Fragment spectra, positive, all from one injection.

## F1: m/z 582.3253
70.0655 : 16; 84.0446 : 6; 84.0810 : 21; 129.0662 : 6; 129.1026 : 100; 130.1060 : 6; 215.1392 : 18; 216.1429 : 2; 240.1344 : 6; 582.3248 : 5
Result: The ion is C26H44N7O8+. Likely class: Polypeptides. Retention time: 1.6 min.
Annotated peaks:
m/z 70.0655 C4H8N+
m/z 84.0446 C4H6NO+
m/z 84.0810 C5H10N+
m/z 129.0662 C5H9N2O2+
m/z 129.1026 C6H13N2O+
m/z 215.1392 C10H19N2O3+
m/z 240.1344 C11H18N3O3+
m/z 582.3248 C26H44N7O8+ precursor

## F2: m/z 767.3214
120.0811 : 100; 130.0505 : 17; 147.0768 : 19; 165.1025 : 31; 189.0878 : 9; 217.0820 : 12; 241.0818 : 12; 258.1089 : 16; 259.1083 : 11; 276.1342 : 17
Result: The ion is C32H47N8O14+. Likely class: Polypeptides. Retention time: 1.7 min.
Annotated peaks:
m/z 120.0811 C8H10N+
m/z 130.0505 C5H8NO3+
m/z 147.0768 C5H11N2O3+
m/z 165.1025 C9H13N2O+
m/z 217.0820 C8H13N2O5+
m/z 241.0818 C10H13N2O5+
m/z 258.1089 C10H16N3O5+
m/z 259.1083 C14H15N2O3+
m/z 276.1342 C14H18N3O3+

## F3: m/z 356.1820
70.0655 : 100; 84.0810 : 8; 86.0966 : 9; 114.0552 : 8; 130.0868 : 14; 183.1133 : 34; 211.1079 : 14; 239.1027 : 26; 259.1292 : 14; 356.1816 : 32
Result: C16H26N3O6+; most likely C16H25N3O6 as [M+H]+. No structure assigned. Retention time: 1.7 min.
Annotated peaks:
m/z 70.0655 C4H8N+
m/z 84.0810 C5H10N+
m/z 86.0966 C5H12N+
m/z 114.0552 C5H8NO2+
m/z 130.0868 C6H12NO2+
m/z 183.1133 C9H15N2O2+
m/z 211.1079 C10H15N2O3+
m/z 239.1027 C11H15N2O4+
m/z 259.1292 C11H19N2O5+
m/z 356.1816 C16H26N3O6+ precursor

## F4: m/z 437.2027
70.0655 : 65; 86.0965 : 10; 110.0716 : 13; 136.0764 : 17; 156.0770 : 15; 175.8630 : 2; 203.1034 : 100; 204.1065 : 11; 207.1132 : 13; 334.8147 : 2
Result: C20H29N4O7+; most likely C20H28N4O7 as [M+H]+. No structure assigned. Likely class: Polypeptides. Retention time: 1.7 min.
Structure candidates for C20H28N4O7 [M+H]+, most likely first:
10% CC(NC(=O)C(N)Cc1ccc(O)cc1)C(=O)N1CCCC1C(=O)NC(CO)C(=O)O (in silico)
6% CC(N)C(=O)NC(Cc1ccc(O)cc1)C(=O)N1CCCC1C(=O)NC(CO)C(=O)O (in silico)
84% none of these
Annotated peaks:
m/z 70.0655 C4H8N+
m/z 86.0965 C5H12N+
m/z 110.0716 C5H8N3+
m/z 136.0764 C8H10NO+
m/z 156.0770 C6H10N3O2+
m/z 203.1034 C8H15N2O4+
m/z 207.1132 C11H15N2O2+

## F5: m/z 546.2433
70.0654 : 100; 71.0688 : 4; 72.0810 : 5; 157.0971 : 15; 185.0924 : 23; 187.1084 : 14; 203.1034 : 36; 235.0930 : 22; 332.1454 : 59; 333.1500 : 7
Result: Unassigned. Retention time: 1.7 min.

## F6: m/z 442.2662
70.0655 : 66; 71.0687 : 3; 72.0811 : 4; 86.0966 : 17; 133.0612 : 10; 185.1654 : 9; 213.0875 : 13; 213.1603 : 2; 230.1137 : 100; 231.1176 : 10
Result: C20H36N5O6+; most likely C20H35N5O6 as [M+H]+. No structure assigned. Retention time: 1.7 min.
Structure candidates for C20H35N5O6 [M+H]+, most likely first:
7% CC(C)CC(N)C(=O)NC(C(=O)N1CCCC1C(=O)NC(CC(N)=O)C(=O)O)C(C)C (in silico)
4% CCC(C)C(N)C(=O)NC(C(=O)N1CCCC1C(=O)NC(CC(N)=O)C(=O)O)C(C)C (in silico)
89% none of these
Annotated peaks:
m/z 70.0655 C4H8N+
m/z 72.0811 C4H10N+
m/z 86.0966 C5H12N+
m/z 133.0612 C4H9N2O3+
m/z 185.1654 C10H21N2O+
m/z 213.0875 C9H13N2O4+
m/z 230.1137 C9H16N3O4+

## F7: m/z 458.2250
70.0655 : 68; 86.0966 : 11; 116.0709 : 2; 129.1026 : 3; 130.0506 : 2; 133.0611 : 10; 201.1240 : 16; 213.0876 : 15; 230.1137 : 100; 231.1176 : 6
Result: The ion is C19H32N5O8+. Likely class: Polypeptides. Retention time: 1.8 min.
Annotated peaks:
m/z 70.0655 C4H8N+
m/z 86.0966 C5H12N+
m/z 133.0611 C4H9N2O3+
m/z 201.1240 C9H17N2O3+
m/z 213.0876 C9H13N2O4+
m/z 230.1137 C9H16N3O4+

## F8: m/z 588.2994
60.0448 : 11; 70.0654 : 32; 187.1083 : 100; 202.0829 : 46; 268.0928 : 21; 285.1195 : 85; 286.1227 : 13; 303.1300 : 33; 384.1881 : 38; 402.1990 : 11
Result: C24H42N7O10+; most likely C24H41N7O10 as [M+H]+. No structure assigned. Likely class: Carboxylic acids and derivatives. Retention time: 1.8 min.
Annotated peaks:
m/z 60.0448 C2H6NO+
m/z 70.0654 C4H8N+
m/z 187.1083 C8H15N2O3+
m/z 202.0829 C7H12N3O4+
m/z 268.0928 C11H14N3O5+
m/z 402.1990 C16H28N5O7+

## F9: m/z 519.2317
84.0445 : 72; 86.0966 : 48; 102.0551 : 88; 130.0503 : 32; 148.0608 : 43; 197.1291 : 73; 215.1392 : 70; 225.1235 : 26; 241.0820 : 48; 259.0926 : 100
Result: C21H35N4O11+; most likely C21H34N4O11 as [M+H]+. No structure assigned. Likely class: Polypeptides. Retention time: 1.9 min.
Structure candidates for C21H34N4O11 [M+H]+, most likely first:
15% CC(C)CC(NC(=O)C(N)CCC(=O)O)C(=O)NC(CCC(=O)O)C(=O)NC(CCC(=O)O)C(=O)O (in silico)
85% none of these
Annotated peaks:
m/z 84.0445 C4H6NO+
m/z 86.0966 C5H12N+
m/z 102.0551 C4H8NO2+
m/z 130.0503 C5H8NO3+
m/z 148.0608 C5H10NO4+
m/z 197.1291 C10H17N2O2+
m/z 215.1392 C10H19N2O3+
m/z 225.1235 C11H17N2O3+
m/z 241.0820 C10H13N2O5+
m/z 259.0926 C10H15N2O6+

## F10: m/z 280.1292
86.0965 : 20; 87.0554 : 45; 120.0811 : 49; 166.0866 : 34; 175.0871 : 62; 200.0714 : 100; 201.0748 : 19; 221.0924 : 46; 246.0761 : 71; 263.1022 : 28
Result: Level 2: asparaginyl-phenylalanine | C13H17N3O4 | [M+H]+ | NC(=O)CC(N)C(=O)NC(Cc1ccccc1)C(=O)O. Belongs to Organic acids and derivatives > Carboxylic acids and derivatives. Retention time: 1.9 min.
Annotated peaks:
m/z 86.0965 C5H12N+
m/z 87.0554 C3H7N2O+
m/z 120.0811 C8H10N+ phenylalanine immonium
m/z 166.0866 C9H12NO2+ (piece *NC(Cc1ccccc1)C(=O)O)
m/z 175.0871 C10H11N2O+
m/z 200.0714 C12H10NO2+
m/z 221.0924 C11H13N2O3+ (piece *C(N)C(=O)NC(Cc1ccccc1)C(=O)O)
m/z 263.1022 C13H15N2O4+

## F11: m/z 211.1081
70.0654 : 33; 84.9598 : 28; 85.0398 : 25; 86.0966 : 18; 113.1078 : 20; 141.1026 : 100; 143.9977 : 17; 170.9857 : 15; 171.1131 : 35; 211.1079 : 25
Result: The ion is C10H15N2O3+. This ion alone may not settle the call. Retention time: 1.9 min.
Annotated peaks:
m/z 70.0654 C4H8N+
m/z 85.0398 C3H5N2O+
m/z 86.0966 C5H12N+
m/z 113.1078 C6H13N2+
m/z 141.1026 C7H13N2O+
m/z 211.1079 C10H15N2O3+ precursor

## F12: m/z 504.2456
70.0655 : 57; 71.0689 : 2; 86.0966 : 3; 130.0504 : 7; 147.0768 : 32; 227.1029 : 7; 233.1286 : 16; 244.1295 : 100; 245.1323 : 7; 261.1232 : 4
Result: The ion is C24H34N5O7+. Likely class: Polypeptides. Retention time: 1.9 min.
Annotated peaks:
m/z 70.0655 C4H8N+
m/z 130.0504 C5H8NO3+
m/z 147.0768 C5H11N2O3+
m/z 227.1029 C10H15N2O4+
m/z 233.1286 C13H17N2O2+
m/z 244.1295 C10H18N3O4+
m/z 261.1232 C14H17N2O3+

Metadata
Organism: Staphylococcus aureus
Mass spectrometer: Q Exactive
Preparation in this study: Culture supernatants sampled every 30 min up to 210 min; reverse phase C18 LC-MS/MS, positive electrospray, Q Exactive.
Medium: RPMI + 10% LB
Method: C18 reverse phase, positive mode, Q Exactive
Material: culture supernatant
Time: 090 min
Title: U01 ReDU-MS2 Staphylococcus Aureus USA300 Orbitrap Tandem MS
